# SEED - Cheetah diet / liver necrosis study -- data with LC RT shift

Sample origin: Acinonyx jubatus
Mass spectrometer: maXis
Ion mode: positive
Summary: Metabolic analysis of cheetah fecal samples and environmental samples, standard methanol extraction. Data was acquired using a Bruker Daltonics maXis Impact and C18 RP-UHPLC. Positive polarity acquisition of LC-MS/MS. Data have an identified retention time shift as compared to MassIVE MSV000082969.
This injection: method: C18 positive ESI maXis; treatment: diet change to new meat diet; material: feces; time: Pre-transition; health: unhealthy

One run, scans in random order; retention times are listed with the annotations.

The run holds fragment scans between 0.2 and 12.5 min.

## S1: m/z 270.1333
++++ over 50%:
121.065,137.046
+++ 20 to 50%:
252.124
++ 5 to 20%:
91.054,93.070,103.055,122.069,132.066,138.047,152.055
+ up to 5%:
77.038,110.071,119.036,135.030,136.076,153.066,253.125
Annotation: Likely formula C13H19NO5 ([M+H]+, ion C13H20NO5+). Class: Phenols. Observed at 0.9 min.
Annotated peaks: 252.124: C13H18NO4+ | 152.055: C4H10NO5+ | 132.066: C5H10NO3+ | 121.065: C8H9O+ | 103.055: C8H7+ | 93.070: C7H9+ | 91.054: C7H7+

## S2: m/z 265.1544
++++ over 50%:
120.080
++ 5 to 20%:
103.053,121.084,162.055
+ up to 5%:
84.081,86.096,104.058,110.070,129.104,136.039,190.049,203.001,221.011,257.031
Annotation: Likely formula C14H20N2O3 ([M+H]+, ion C14H21N2O3+). Observed at 3.2 min.
Annotated peaks: 162.055: C9H8NO2+ | 120.080: C8H10N+ | 103.053: C8H7+
Ranked candidates for C14H20N2O3 [M+H]+: Phenylalanylvaline, CC(C)C(NC(=O)C(N)Cc1ccccc1)C(=O)O, p=30% | not listed, p=70%

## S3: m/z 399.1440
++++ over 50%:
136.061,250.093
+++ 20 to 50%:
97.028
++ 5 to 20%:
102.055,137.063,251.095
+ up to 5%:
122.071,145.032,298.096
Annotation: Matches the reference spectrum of S-adenosyl-L-methionine. Formula C15H22N6O5S, ion [M+H]+, structure C[S+](CCC(N)C(=O)[O-])CC1OC(n2cnc3c(N)ncnc32)C(O)C1O. Isomers are not excluded. Observed at 0.3 min.
Annotated peaks: 298.096: C11H16N5O3S+ | 250.093: C10H12N5O3+ from *CC1OC(n2cnc3c(N)ncnc32)C(O)C1O | 136.061: C5H6N5+ protonated adenine | 102.055: C4H8NO2+ | 97.028: C5H5O2+

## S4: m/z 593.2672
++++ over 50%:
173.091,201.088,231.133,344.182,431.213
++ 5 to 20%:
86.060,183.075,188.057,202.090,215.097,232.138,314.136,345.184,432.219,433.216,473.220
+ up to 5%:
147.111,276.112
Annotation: Likely formula C24H40N4O13 ([M+H]+, ion C24H41N4O13+). Observed at 1.2 min.
Annotated peaks: 473.220: C19H37O13+ | 431.213: C18H31N4O8+ | 344.182: C15H26N3O6+ | 276.112: C17H14N3O+ | 231.133: C10H19N2O4+ | 201.088: C8H13N2O4+ | 183.075: C8H11N2O3+ | 173.091: C7H13N2O3+ | 86.060: C4H8NO+
Ranked candidates for C24H40N4O13 [M+H]+: CC(C)C(NC(=O)C1CC(O)CN1C(=O)C1CC(O)CN1C(=O)C(N)COC1OC(CO)C(O)C(O)C1O)C(=O)O (in silico), p=14% | not listed, p=86%

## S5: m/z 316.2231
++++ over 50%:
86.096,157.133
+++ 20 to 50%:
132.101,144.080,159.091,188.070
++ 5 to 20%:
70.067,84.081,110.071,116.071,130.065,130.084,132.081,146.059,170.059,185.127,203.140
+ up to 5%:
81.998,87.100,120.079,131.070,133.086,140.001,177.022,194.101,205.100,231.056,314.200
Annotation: Likely formula C15H29N3O4 ([M+H]+, ion C15H30N3O4+). Observed at 3.7 min.
Annotated peaks: 185.127: C9H17N2O2+ | 170.059: C11H8NO+ | 159.091: C10H11N2+ | 157.133: C8H17N2O+ | 146.059: C9H8NO+ | 144.080: C10H10N+ | 132.101: C6H14NO2+ | 132.081: C9H10N+ | 130.065: C9H8N+ | 116.071: C5H10NO2+ | 110.071: C5H8N3+ | 86.096: C5H12N+ | 84.081: C5H10N+
Ranked candidates for C15H29N3O4 [M+H]+: Leu-Ala-Leu, CC(C)CC(N)C(=O)NC(C)C(=O)NC(CC(C)C)C(=O)O, p=13% | Leu-Ala-Ile, CCC(C)C(NC(=O)C(C)NC(=O)C(N)CC(C)C)C(=O)O, p=4% | Ile-Ala-Leu, CCC(C)C(N)C(=O)NC(C)C(=O)NC(CC(C)C)C(=O)O, p=4% | Ile-Ala-Ile, CCC(C)C(N)C(=O)NC(C)C(=O)NC(C(=O)O)C(C)CC, p=3% | not listed, p=76%

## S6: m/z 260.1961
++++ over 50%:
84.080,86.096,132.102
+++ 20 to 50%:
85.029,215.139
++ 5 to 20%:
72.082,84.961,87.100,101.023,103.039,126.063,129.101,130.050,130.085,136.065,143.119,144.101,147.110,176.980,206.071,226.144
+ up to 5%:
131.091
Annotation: Composition C12H26N3O3+; not identified further. Observed at 0.5 min.
Annotated peaks: 215.139: C10H19N2O3+ | 144.101: C7H14NO2+ | 132.102: C6H14NO2+ | 130.050: C5H8NO3+ | 129.101: C6H13N2O+ | 103.039: C4H7O3+ | 101.023: C4H5O3+ | 86.096: C5H12N+ | 85.029: C4H5O2+ | 84.080: C5H10N+

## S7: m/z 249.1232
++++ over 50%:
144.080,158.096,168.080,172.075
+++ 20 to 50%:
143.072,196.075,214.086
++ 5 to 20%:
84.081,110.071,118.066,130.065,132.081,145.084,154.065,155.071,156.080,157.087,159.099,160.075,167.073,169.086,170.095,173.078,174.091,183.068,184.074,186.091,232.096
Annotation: Likely formula C13H16N2O3 ([M+H]+, ion C13H17N2O3+). Observed at 3.1 min.
Annotated peaks: 232.096: C13H14NO3+ | 214.086: C13H12NO2+ | 196.075: C13H10NO+ | 186.091: C12H12NO+ | 183.068: C12H9NO+• | 174.091: C11H12NO+ | 172.075: C11H10NO+ | 170.095: C12H12N+ | 168.080: C12H10N+ | 167.073: C12H9N+• | 160.075: C10H10NO+ | 158.096: C11H12N+ | 156.080: C11H10N+ | 154.065: C11H8N+ | 144.080: C10H10N+ | 143.072: C10H9N+• | 132.081: C9H10N+ | 130.065: C9H8N+ | 84.081: C5H10N+
Ranked candidates for C13H16N2O3 [M+H]+: 2-amino-3-[2-(2-hydroxyethyl)-1H-indol-3-yl]propanoic acid, NC(Cc1c(CCO)[nH]c2ccccc12)C(=O)O, p=26% | NC(CC12COCC1Nc1ccccc12)C(=O)O, p=6% | NC(CC12CCOC1Nc1ccccc12)C(=O)O, p=4% | NC(CC12OCCC1Nc1ccccc12)C(=O)O, p=4% | not listed, p=60%

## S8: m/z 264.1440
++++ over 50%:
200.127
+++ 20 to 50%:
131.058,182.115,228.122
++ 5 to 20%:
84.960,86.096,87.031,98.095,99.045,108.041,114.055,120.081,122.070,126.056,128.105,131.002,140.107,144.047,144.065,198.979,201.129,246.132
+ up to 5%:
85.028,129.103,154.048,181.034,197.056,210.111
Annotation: Likely formula C11H21NO6 ([M+H]+, ion C11H22NO6+). Observed at 0.7 min.
Annotated peaks: 246.132: C11H20NO5+ | 228.122: C11H18NO4+ | 200.127: C10H18NO3+ | 144.065: C6H10NO3+ | 140.107: C8H14NO+ | 120.081: C8H10N+ | 114.055: C5H8NO2+ | 99.045: C5H7O2+ | 86.096: C5H12N+ | 85.028: C4H5O2+
Ranked candidates for C11H21NO6 [M+H]+: CC(C)CC(NCC(=O)C(O)C(O)CO)C(=O)O, p=19% | CC(C)CC(NCC1(O)OCC(O)C1O)C(=O)O (in silico), p=16% | not listed, p=65%

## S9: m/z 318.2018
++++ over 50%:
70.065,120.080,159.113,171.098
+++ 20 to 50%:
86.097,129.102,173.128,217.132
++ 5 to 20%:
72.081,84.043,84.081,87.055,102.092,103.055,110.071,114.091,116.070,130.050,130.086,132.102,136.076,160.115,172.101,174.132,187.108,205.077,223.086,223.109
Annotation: Likely formula C14H27N3O5 ([M+H]+, ion C14H28N3O5+). Observed at 3.4 min.
Annotated peaks: 217.132: C13H17N2O+ | 187.108: C8H15N2O3+ | 173.128: C8H17N2O2+ | 159.113: C7H15N2O2+ | 136.076: C8H10NO+ | 132.102: C6H14NO2+ | 130.086: C6H12NO2+ | 130.050: C5H8NO3+ | 129.102: C6H13N2O+ | 120.080: C8H10N+ | 116.070: C5H10NO2+ | 114.091: C6H12NO+ | 110.071: C5H8N3+ | 102.092: C5H12NO+ | 87.055: C3H7N2O+ | 86.097: C5H12N+ | 84.081: C5H10N+ | 84.043: C4H6NO+ | 72.081: C4H10N+ | 70.065: C4H8N+
Ranked candidates for C14H27N3O5 [M+H]+: Ser-Val-Leu, CC(C)CC(NC(=O)C(NC(=O)C(N)CO)C(C)C)C(=O)O, p=8% | Ser-Val-Ile, CCC(C)C(NC(=O)C(NC(=O)C(N)CO)C(C)C)C(=O)O, p=6% | Ser-Leu-Val, CC(C)CC(NC(=O)C(N)CO)C(=O)NC(C(=O)O)C(C)C, p=4% | not listed, p=82%

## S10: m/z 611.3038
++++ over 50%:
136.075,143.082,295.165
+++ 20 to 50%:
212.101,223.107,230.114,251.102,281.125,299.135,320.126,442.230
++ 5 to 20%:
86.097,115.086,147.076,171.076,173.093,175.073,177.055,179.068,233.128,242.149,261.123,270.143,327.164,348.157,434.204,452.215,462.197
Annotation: Composition C27H43N6O10+; not identified further. Observed at 3.5 min.
Annotated peaks: 462.197: C21H28N5O7+ | 442.230: C19H32N5O7+ | 261.123: C14H17N2O3+ | 251.102: C12H15N2O4+ | 242.149: C11H20N3O3+ | 233.128: C13H17N2O2+ | 223.107: C11H15N2O3+ | 212.101: C7H12N6O2+• | 179.068: C8H9N3O2+• | 177.055: C10H9O3+ | 175.073: C7H7N6+ | 171.076: C7H11N2O3+ | 147.076: C5H11N2O3+ | 143.082: C6H11N2O2+ | 136.075: C8H10NO+ | 115.086: C5H11N2O+ | 86.097: C5H12N+

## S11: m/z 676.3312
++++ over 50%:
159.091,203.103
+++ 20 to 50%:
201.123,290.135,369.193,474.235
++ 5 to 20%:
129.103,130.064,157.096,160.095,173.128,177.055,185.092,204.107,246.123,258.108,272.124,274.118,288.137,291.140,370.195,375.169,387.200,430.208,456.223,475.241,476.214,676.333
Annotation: Likely formula C31H45N7O10 ([M+H]+, ion C31H46N7O10+). Class: Polypeptides. Observed at 3.5 min.
Annotated peaks: 676.333: C31H46N7O10+ precursor | 476.214: C22H30N5O7+ | 288.137: C20H18NO+ | 274.118: C14H16N3O3+ | 246.123: C13H16N3O2+ | 201.123: C9H17N2O3+ | 185.092: C8H13N2O3+ | 173.128: C8H17N2O2+ | 159.091: C10H11N2+ | 157.096: C7H13N2O2+
Ranked candidates for C31H45N7O10 [M+H]+: CC(C)C(N)C(=O)NC(C(=O)NC(Cc1c[nH]c2ccccc12)C(=O)NC(CO)C(=O)N1CCCC1C(=O)NC(CO)C(=O)O)C(C)O (in silico), p=19% | not listed, p=81%

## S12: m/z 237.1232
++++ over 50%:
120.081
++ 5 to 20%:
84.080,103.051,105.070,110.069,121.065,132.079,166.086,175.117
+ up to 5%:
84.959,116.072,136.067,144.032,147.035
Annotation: Likely formula C12H16N2O3 ([M+H]+, ion C12H17N2O3+). Class: Carboxylic acids and derivatives. Observed at 2.8 min.
Annotated peaks: 166.086: C9H12NO2+ | 121.065: C8H9O+ | 120.081: C8H10N+ | 105.070: C8H9+ | 103.051: C3H7N2O2+ | 84.080: C5H10N+
Ranked candidates for C12H16N2O3 [M+H]+: 2-(ethylcarbamoylamino)-3-phenylpropanoic acid, CCNC(=O)NC(Cc1ccccc1)C(=O)O, p=14% | Ala-phe, CC(N)C(=O)NC(Cc1ccccc1)C(=O)O, p=11% | beta-Ala-Phe, NCCC(=O)NC(Cc1ccccc1)C(=O)O, p=5% | not listed, p=70%

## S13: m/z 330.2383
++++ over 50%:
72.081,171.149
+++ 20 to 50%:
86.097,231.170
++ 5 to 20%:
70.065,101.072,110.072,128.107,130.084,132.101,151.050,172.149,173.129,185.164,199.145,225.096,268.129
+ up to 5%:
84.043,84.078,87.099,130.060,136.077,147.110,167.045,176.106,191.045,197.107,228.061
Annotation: Likely formula C16H31N3O4 ([M+H]+, ion C16H32N3O4+). Observed at 3.5 min.
Annotated peaks: 231.170: C11H23N2O3+ | 185.164: C10H21N2O+ | 176.106: C11H14NO+ | 173.129: C8H17N2O2+ | 171.149: C9H19N2O+ | 167.045: C7H7N2O3+ | 151.050: C7H7N2O2+ | 132.101: C6H14NO2+ | 130.060: C4H8N3O2+ | 128.107: C7H14NO+ | 110.072: C5H8N3+ | 86.097: C5H12N+ | 84.043: C4H6NO+ | 72.081: C4H10N+ | 70.065: C4H8N+
Ranked candidates for C16H31N3O4 [M+H]+: Val-Val-Ile, CCC(C)C(NC(=O)C(NC(=O)C(N)C(C)C)C(C)C)C(=O)O, p=30% | Val-Val-Leu, CC(C)CC(NC(=O)C(NC(=O)C(N)C(C)C)C(C)C)C(=O)O, p=9% | not listed, p=61%

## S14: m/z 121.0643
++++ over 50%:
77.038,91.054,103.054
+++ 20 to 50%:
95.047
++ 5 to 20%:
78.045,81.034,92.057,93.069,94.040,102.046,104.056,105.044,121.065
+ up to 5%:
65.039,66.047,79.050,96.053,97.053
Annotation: Composition C8H9O+; not identified further. Observed at 0.6 min.
Annotated peaks: 121.065: C8H9O+ precursor | 103.054: C8H7+ | 102.046: C8H6+• | 93.069: C7H9+ | 91.054: C7H7+ | 77.038: C6H5+

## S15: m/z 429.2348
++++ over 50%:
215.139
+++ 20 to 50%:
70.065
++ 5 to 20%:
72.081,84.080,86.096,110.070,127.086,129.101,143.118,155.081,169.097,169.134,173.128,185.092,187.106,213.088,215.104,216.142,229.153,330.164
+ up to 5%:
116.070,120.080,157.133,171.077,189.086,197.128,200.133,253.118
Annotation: Likely formula C19H32N4O7 ([M+H]+, ion C19H33N4O7+). Observed at 3.2 min.
Annotated peaks: 330.164: C14H24N3O6+ | 229.153: C11H21N2O3+ | 215.139: C10H19N2O3+ | 197.128: C10H17N2O2+ | 187.106: C8H15N2O3+ | 185.092: C8H13N2O3+ | 173.128: C8H17N2O2+ | 171.077: C7H11N2O3+ | 169.134: C9H17N2O+ | 169.097: C8H13N2O2+ | 155.081: C7H11N2O2+ | 143.118: C7H15N2O+ | 127.086: C6H11N2O+ | 116.070: C5H10NO2+ | 110.070: C5H8N3+ | 86.096: C5H12N+ | 84.080: C5H10N+ | 72.081: C4H10N+ | 70.065: C4H8N+
Ranked candidates for C19H32N4O7 [M+H]+: CC(C)C(N)C(=O)NC(CC(=O)O)C(=O)N1CCCC1C(=O)NC(C(=O)O)C(C)C (in silico), p=17% | CC(C)C(NC(=O)C1CCCN1C(=O)C(NC(=O)C(N)CC(=O)O)C(C)C)C(=O)O (in silico), p=3% | not listed, p=80%

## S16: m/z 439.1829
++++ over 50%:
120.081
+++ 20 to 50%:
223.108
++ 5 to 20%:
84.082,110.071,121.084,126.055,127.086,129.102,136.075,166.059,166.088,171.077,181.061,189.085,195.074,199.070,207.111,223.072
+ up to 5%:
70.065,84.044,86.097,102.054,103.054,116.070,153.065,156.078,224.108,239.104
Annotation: Likely formula C19H26N4O8 ([M+H]+, ion C19H27N4O8+). Observed at 3.1 min.
Annotated peaks: 223.108: C11H15N2O3+ | 223.072: C10H11N2O4+ | 207.111: C11H15N2O2+ | 199.070: C8H11N2O4+ | 189.085: C7H13N2O4+ | 181.061: C8H9N2O3+ | 136.075: C8H10NO+ | 129.102: C6H13N2O+ | 127.086: C6H11N2O+ | 126.055: C6H8NO2+ | 120.081: C8H10N+ | 116.070: C5H10NO2+ | 110.071: C5H8N3+ | 86.097: C5H12N+
Ranked candidates for C19H26N4O8 [M+H]+: NC(CCC(=O)O)C(=O)NC(CO)C(=O)NC(Cc1ccccc1)C(=O)NCC(=O)O (in silico), p=22% | not listed, p=78%

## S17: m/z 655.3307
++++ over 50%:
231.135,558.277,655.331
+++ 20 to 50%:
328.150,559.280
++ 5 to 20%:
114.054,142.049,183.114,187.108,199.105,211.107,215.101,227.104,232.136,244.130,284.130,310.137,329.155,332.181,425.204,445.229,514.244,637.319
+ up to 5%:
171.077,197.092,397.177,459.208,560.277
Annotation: Likely formula C29H46N6O11 ([M+H]+, ion C29H47N6O11+). Observed at 3.0 min.
Annotated peaks: 655.331: C29H47N6O11+ precursor | 637.319: C29H45N6O10+ | 560.277: C25H42N3O11+ | 558.277: C24H40N5O10+ | 459.208: C19H31N4O9+ | 445.229: C19H33N4O8+ | 332.181: C14H26N3O6+ | 328.150: C14H22N3O6+ | 231.135: C11H15N6+ | 227.104: C11H11N6+ | 211.107: C10H15N2O3+ | 197.092: C9H13N2O3+ | 187.108: C8H15N2O3+ | 171.077: C7H11N2O3+ | 142.049: C6H8NO3+ | 114.054: C5H8NO2+
Ranked candidates for C29H46N6O11 [M+H]+: CC(C)C(NC(=O)C1CC(O)CN1C(=O)C(NC(=O)C1CC(O)CN1C(=O)C1CC(O)CN1C(=O)C1CCCN1)C(C)O)C(=O)O (in silico), p=16% | not listed, p=84%

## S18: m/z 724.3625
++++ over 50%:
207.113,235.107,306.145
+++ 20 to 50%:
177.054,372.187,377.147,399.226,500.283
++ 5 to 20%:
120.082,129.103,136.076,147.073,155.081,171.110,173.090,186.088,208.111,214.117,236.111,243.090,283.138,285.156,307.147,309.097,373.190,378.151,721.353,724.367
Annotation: Best formula C40H46FN7O5 as [M+H]+; not identified further. Observed at 3.5 min.
Annotated peaks: 724.367: C40H47FN7O5+ precursor | 372.187: C24H23FN3+ | 283.138: C12H19N4O4+ | 243.090: C17H11N2+ | 208.111: C15H14N+ | 186.088: C4H13FN3O4+ | 155.081: C7H11N2O2+ | 136.076: C5H11FNO2+ | 129.103: C6H13N2O+ | 120.082: C5H11FNO+

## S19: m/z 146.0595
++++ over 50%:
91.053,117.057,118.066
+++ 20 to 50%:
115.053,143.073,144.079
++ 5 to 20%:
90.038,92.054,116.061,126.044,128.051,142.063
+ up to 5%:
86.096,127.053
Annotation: Composition C9H8NO+; not identified further. Class: Indoles and derivatives. Possibly formed in the source. Observed at 2.8 min.
Annotated peaks: 118.066: C8H8N+ | 117.057: C8H7N+• | 91.053: C7H7+

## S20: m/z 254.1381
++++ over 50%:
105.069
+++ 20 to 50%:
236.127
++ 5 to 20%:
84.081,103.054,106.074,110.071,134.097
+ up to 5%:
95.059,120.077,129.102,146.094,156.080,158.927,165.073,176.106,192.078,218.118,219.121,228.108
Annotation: Likely formula C13H19NO4 ([M+H]+, ion C13H20NO4+). Observed at 2.8 min.
Annotated peaks: 236.127: C13H18NO3+ | 134.097: C9H12N+ | 105.069: C8H9+ | 103.054: C8H7+ | 84.081: C5H10N+
